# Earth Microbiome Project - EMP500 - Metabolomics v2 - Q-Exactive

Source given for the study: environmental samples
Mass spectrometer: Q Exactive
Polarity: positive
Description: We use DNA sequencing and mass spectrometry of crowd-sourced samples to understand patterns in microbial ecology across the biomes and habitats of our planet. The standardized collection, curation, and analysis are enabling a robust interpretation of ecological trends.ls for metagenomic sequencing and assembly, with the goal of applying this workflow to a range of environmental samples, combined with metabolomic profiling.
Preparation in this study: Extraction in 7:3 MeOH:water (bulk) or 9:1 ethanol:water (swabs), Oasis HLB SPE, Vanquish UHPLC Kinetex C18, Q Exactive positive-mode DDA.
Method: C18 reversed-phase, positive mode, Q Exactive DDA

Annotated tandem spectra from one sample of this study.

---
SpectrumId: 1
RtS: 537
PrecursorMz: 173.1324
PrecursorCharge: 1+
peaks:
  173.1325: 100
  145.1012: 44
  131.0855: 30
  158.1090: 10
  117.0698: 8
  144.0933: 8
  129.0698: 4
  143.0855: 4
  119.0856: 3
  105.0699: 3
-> The ion is C13H17+.
Peak assignments: 105.0699: C8H9+ | 117.0698: C9H9+ | 119.0856: C9H11+ | 129.0698: C10H9+ | 131.0855: C10H11+ | 143.0855: C11H11+ | 144.0933: C11H12+• | 145.1012: C11H13+ | 158.1090: C12H14+• | 173.1325: C13H17+ (precursor)

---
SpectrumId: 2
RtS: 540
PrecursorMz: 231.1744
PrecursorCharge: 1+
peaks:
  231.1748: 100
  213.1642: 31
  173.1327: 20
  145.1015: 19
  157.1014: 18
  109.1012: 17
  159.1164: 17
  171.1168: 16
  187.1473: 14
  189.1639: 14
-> The ion is C16H23O+.
Peak assignments: 109.1012: C8H13+ | 145.1015: C11H13+ | 157.1014: C12H13+ | 159.1164: C12H15+ | 171.1168: C13H15+ | 173.1327: C13H17+ | 187.1473: C14H19+ | 189.1639: C14H21+ | 213.1642: C16H21+ | 231.1748: C16H23O+ (precursor)

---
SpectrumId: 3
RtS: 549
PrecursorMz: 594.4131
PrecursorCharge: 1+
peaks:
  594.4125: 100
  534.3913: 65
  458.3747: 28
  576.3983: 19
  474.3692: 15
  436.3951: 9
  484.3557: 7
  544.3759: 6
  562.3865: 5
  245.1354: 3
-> Not annotated.

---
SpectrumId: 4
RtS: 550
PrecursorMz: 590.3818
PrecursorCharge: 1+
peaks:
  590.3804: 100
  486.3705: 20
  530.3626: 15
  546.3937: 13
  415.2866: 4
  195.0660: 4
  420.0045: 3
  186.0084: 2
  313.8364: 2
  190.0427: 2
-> No confident match or formula.

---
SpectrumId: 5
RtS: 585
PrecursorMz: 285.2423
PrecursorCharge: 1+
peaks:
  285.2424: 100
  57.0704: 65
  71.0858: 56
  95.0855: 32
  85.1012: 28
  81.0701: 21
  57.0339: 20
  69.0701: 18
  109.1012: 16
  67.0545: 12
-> The ion is C17H33O3+. Class: Glycerolipids.
Peak assignments: 57.0339: C3H5O+ | 57.0704: C4H9+ | 67.0545: C5H7+ | 69.0701: C5H9+ | 71.0858: C5H11+ | 81.0701: C6H9+ | 85.1012: C6H13+ | 95.0855: C7H11+ | 109.1012: C8H13+ | 285.2424: C17H33O3+ (precursor)

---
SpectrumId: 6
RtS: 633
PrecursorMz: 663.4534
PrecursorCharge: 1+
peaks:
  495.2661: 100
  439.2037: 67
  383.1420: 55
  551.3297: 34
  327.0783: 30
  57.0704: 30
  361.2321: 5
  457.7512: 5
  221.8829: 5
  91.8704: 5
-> Unknown.

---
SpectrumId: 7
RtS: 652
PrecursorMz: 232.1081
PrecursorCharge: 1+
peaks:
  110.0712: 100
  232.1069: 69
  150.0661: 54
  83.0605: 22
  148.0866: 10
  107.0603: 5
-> The ion is C12H14N3O2+.
Peak assignments: 83.0605: C4H7N2+ | 107.0603: C6H7N2+ | 110.0712: C5H8N3+ | 148.0866: C8H10N3+ | 150.0661: C7H8N3O+ | 232.1069: C12H14N3O2+ (precursor)

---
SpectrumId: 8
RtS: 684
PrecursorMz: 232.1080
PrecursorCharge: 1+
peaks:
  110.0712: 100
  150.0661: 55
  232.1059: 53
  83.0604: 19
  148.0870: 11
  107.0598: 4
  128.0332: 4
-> No confident match or formula.

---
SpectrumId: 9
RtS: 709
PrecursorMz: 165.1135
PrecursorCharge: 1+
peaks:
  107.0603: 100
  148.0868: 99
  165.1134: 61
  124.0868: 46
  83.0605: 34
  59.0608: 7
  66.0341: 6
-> The ion is C8H13N4+.
Peak assignments: 59.0608: C2H7N2+ | 66.0341: C4H4N+ | 83.0605: C4H7N2+ | 107.0603: C6H7N2+ | 124.0868: C6H10N3+ | 148.0868: C8H10N3+ | 165.1134: C8H13N4+ (precursor)
